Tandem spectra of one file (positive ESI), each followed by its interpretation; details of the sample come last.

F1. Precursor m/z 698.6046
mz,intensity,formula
369.351,100,C27H45+
698.603,57,precursor
663.563,12,
295.226,9,C18H31O3+
277.217,3,
161.132,3,
147.117,3,
243.209,2,
Which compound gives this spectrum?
Ion C45H80NO4+, likely [M+NH4]+ of C45H76O4; structure open. tR 516 s.

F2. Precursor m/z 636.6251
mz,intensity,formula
618.614,100,
264.268,43,C18H34N+
636.626,22,precursor
600.603,10,
282.278,7,C18H36NO+
278.283,6,C19H36N+
252.270,5,C17H34N+
588.607,3,
What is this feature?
Cer 18:1;O2/23:0, C41H81NO3, [M+H]+; ceramide by its class-specific fragments. Double-bond positions are not determined. tR 522 s.

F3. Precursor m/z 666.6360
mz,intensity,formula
648.627,100,C42H82NO3+ (loss of H2O)
264.269,35,C18H34N+
630.616,32,C42H80NO2+ (loss of 2 H2O)
666.635,27,precursor
631.559,22,
618.613,10,
252.267,8,
369.347,6,
282.277,6,
367.320,4,
649.542,2,
247.243,2,
Which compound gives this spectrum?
Lipid Cer 42:1;O3 (C42H83NO4, [M+H]+); chains and positions are not fixed. tR 526 s.

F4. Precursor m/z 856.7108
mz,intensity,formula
856.710,100,precursor
184.073,11,C5H15NO4P+
761.503,5,
773.539,3,
791.544,2,
195.036,2,
838.695,2,
821.598,1,
662.544,1,
601.502,1,
821.661,1,
715.657,1,
694.677,1,
838.721,1,
809.562,1,
839.663,1,
839.692,1,C50H96O7P+ (loss of NH3)
791.571,1,
821.566,1,
658.601,1,
559.412,1,C31H60O6P+
747.496,1,
What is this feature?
ether phosphatidylcholine; PC O-42:2; C50H98NO7P; [M+H]+. tR 526 s.

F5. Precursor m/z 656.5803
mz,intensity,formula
656.580,100,precursor
439.376,66,C27H51O4+
383.315,29,C23H43O4+
495.439,21,C31H59O4+
411.346,20,C25H47O4+
467.409,15,C29H55O4+
523.476,7,
645.445,4,
183.173,4,C12H23O+
591.360,2,
621.585,2,
327.059,2,
355.311,2,
281.015,2,
309.048,2,
127.112,1,
257.209,1,
What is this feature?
Level 3: TG 36:0 | C39H74O6 | [M+NH4]+. tR 527 s.

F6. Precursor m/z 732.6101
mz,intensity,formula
732.613,100,precursor
435.348,19,C27H47O4+
573.484,16,C37H65O4+
599.505,14,C39H67O4+
433.323,9,
715.583,9,
437.358,8,
697.576,8,C45H77O5+ (loss of H2O + NH3)
461.358,6,
491.413,5,C31H55O4+
515.408,5,C33H55O4+
659.592,3,
337.267,3,
184.074,3,
547.473,3,C35H63O4+
361.304,2,
175.136,2,
545.469,2,
439.385,1,
433.353,1,C24H49O6+
359.283,1,
672.224,1,
59.063,1,
163.152,1,
339.309,1,
359.295,1,
599.470,1,
545.440,1,
Which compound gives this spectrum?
Ion formula C45H82NO6+; adduct and structure open. Class: Glycerolipids. tR 528 s.

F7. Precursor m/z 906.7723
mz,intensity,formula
871.735,100,C55H99O7+ (loss of H2O + NH3)
615.496,96,
577.516,66,C37H69O4+
747.609,50,C46H83O7+
589.478,46,
491.376,19,C30H51O5+
889.719,18,
853.728,11,C55H97O6+ (loss of 2 H2O + NH3)
533.418,11,C33H57O5+
184.072,9,
277.216,8,C18H29O2+
853.753,7,C52H101O8+ (loss of C3H3N)
771.663,6,
633.500,6,
607.501,5,
903.820,5,
493.387,5,
889.665,4,
575.497,4,
571.471,4,
846.669,4,
313.274,4,
467.373,4,
889.765,4,
605.475,3,
731.606,3,
What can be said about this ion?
Tentative composition C55H104NO8+. tR 533 s.

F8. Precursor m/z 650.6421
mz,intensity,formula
632.631,100,C42H82NO2+ (loss of H2O)
264.269,50,C18H34N+
650.643,21,precursor
614.621,14,C42H80NO+ (loss of 2 H2O)
282.279,9,C18H36NO+
252.268,5,C17H34N+
602.622,3,
Best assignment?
Cer 18:1;O2/24:0, C42H83NO3, [M+H]+; ceramide by its class-specific fragments. Double-bond positions are not determined. tR 536 s.

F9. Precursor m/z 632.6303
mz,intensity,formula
632.632,100,precursor
264.268,51,C18H34N+
614.620,10,C42H80NO+ (loss of H2O)
282.279,8,C18H36NO+
252.268,5,C17H34N+
602.619,3,
368.387,2,
Identity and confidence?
Ion formula C42H82NO2+; adduct and structure open. tR 538 s.

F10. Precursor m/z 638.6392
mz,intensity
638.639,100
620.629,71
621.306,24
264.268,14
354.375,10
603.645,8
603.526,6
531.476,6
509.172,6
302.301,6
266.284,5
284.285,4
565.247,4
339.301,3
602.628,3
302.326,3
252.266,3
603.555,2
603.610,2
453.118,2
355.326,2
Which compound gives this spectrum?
Not annotated. tR 538 s.

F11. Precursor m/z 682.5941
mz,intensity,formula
682.598,100,precursor
385.348,50,
409.331,38,C25H45O4+
383.314,32,C23H43O4+
577.514,29,
664.658,25,
665.452,14,
553.335,9,
411.346,8,C25H47O4+
523.464,7,
577.544,7,
437.356,6,
609.387,6,
646.662,5,
313.281,5,
665.599,4,
552.342,4,
381.300,4,C23H41O4+
367.333,4,
647.595,3,
549.471,3,
257.228,3,C19H29+
665.493,3,
495.448,2,
382.397,2,
549.493,2,
239.242,2,
161.135,2,
Which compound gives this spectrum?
Level 3: TG 38:1 | C41H76O6 | [M+NH4]+. tR 538 s.

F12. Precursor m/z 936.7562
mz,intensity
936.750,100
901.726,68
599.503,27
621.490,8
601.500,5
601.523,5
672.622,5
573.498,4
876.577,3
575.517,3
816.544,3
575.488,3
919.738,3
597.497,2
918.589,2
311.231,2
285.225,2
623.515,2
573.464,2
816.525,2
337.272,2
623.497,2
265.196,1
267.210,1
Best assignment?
No confident match or formula. tR 539 s.

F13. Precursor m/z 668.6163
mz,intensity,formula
633.579,100,C41H77O4+ (loss of H2O + NH3)
668.617,22,precursor
369.339,13,C23H45O3+
339.290,12,C21H39O3+
656.686,3,
651.594,3,
370.365,3,
656.638,2,
341.303,2,
651.175,2,
Which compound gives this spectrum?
Ion C41H82NO5+, likely [M+NH4]+ of C41H78O5; structure open. Class: Glycerolipids. tR 540 s.

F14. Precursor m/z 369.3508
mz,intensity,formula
369.353,100,precursor
147.117,17,C11H15+
161.131,16,
135.116,10,C10H15+
215.179,10,C16H23+
259.240,9,
229.197,9,C17H25+
119.086,8,C9H11+
133.106,6,
123.115,5,
149.129,4,
203.181,4,C15H23+
121.103,4,C9H13+
81.073,4,
111.118,4,C8H15+
227.171,3,
95.088,3,
245.226,3,C18H29+
242.957,3,
175.149,3,C13H19+
219.212,3,C16H27+
217.195,3,C16H25+
93.070,3,C7H9+
67.056,3,
189.165,3,C14H21+
69.072,3,
287.272,2,C21H35+ (loss of C6H10)
71.086,2,C5H11+
Identity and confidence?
Ion formula C27H45+; adduct and structure open. Class: Steroids and steroid derivatives. May be an in-source fragment. tR 545 s.

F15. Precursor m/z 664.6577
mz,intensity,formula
646.648,100,C43H84NO2+ (loss of H2O)
278.284,44,C19H36N+
664.658,21,precursor
628.635,11,C43H82NO+ (loss of 2 H2O)
296.293,6,C19H38NO+
266.284,4,C18H36N+
264.268,4,C18H34N+
616.637,3,
Identity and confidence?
Ion C43H86NO3+, likely [M+H]+ of C43H85NO3; structure open. tR 545 s.

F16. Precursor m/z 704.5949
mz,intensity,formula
369.350,100,C27H45+
669.559,20,C47H73O2+ (loss of H2O + NH3)
704.589,15,
367.336,5,C27H43+
301.215,4,C20H29O2+
161.132,4,
147.117,3,
243.211,3,
233.225,2,
What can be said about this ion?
Lipid CE 20:5;O (C47H74O3, [M+NH4]+); chains and positions are not fixed. tR 546 s.

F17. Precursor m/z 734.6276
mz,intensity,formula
734.625,100,precursor
575.498,16,
437.361,14,C27H49O4+
435.343,14,
439.374,12,
461.364,11,C29H49O4+
717.604,8,C45H81O6+ (loss of NH3)
616.180,8,
601.516,8,C39H69O4+
517.425,5,C33H57O4+
463.373,5,
547.469,4,C35H63O4+
573.477,3,
489.390,3,
545.456,3,C35H61O4+
361.313,2,C24H41O2+
699.593,2,C45H79O5+ (loss of H2O + NH3)
674.231,2,
339.289,2,C21H39O3+
573.498,2,
627.275,2,
465.384,1,
243.211,1,C18H27+
261.220,1,C18H29O+
59.064,1,
411.359,1,
184.072,1,
717.563,1,
Best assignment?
Lipid: TG 42:3 (C45H80O6, [M+NH4]+). tR 546 s.

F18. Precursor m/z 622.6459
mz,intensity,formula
622.648,100,precursor
604.638,31,C41H82NO+ (loss of H2O)
282.315,16,C19H40N+
354.371,7,C23H48NO+
340.358,6,C22H46NO+
268.302,5,C18H38N+
605.636,4,
321.275,4,
369.341,3,
300.326,2,C19H42NO+
325.306,2,
323.294,2,C21H39O2+
473.389,2,
605.541,1,
191.056,1,
300.341,1,
286.301,1,
605.585,1,
268.316,1,
What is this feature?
Ion C41H84NO2+, likely [M+H]+ of C41H83NO2; structure open. tR 548 s.
Structure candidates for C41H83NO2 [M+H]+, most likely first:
CCCCCCCCCCCCCCCCCCCCCCC(=O)NC(C)C(O)CCCCCCCCCCCCCCC (in silico), p=0.11
other, p=0.89

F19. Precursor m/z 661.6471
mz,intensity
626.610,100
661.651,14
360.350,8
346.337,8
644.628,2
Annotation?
Not annotated. tR 548 s.

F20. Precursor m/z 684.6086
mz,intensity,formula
684.612,100,precursor
411.345,64,C25H47O4+
529.460,56,
467.406,31,
439.376,31,C27H51O4+
473.397,24,
551.500,21,C35H67O4+
523.470,20,C33H63O4+
203.106,16,C13H15O2+
495.440,14,C31H59O4+
161.096,13,C11H13O+
545.454,13,
383.316,7,C23H43O4+
546.464,4,
276.174,4,
217.160,3,C15H21O+
259.169,3,C17H23O2+
370.355,3,
429.090,2,
369.345,2,
275.164,2,
219.100,1,
239.237,1,
371.357,1,
517.456,1,
261.149,1,
Best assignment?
triacylglycerol; TG 38:0; C41H78O6; [M+NH4]+. Only the total of carbons and double bonds is known. tR 553 s.

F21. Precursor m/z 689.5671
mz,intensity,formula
689.568,100,precursor
370.356,10,
369.351,9,
511.375,7,
672.578,3,
568.443,3,
348.295,3,
243.134,2,
411.346,1,
469.345,1,
567.433,1,
301.209,1,
243.208,1,
687.363,1,
321.228,1,C16H33O6+
433.334,1,C25H46NaO4+
616.178,1,
368.345,1,
What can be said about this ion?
Tentative composition C41H78NaO6+. tR 553 s.

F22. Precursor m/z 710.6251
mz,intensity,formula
710.625,100,precursor
437.361,38,C27H49O4+
411.345,33,C25H47O4+
577.516,26,C37H69O4+
465.392,14,C29H53O4+
549.485,14,C35H65O4+
493.423,10,C31H57O4+
439.377,9,C27H51O4+
521.453,8,C33H61O4+
523.468,5,
467.408,3,C29H55O4+
495.439,2,C31H59O4+
640.628,2,C40H82NO4+ (loss of C3H2O2)
693.604,1,
360.351,1,
409.330,1,
265.253,1,
669.235,1,
Annotation?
Level 3: TG 40:1 | C43H80O6 | [M+NH4]+. tR 556 s.

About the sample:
Run details: run type: pooled QC; method: positive ion mode
Data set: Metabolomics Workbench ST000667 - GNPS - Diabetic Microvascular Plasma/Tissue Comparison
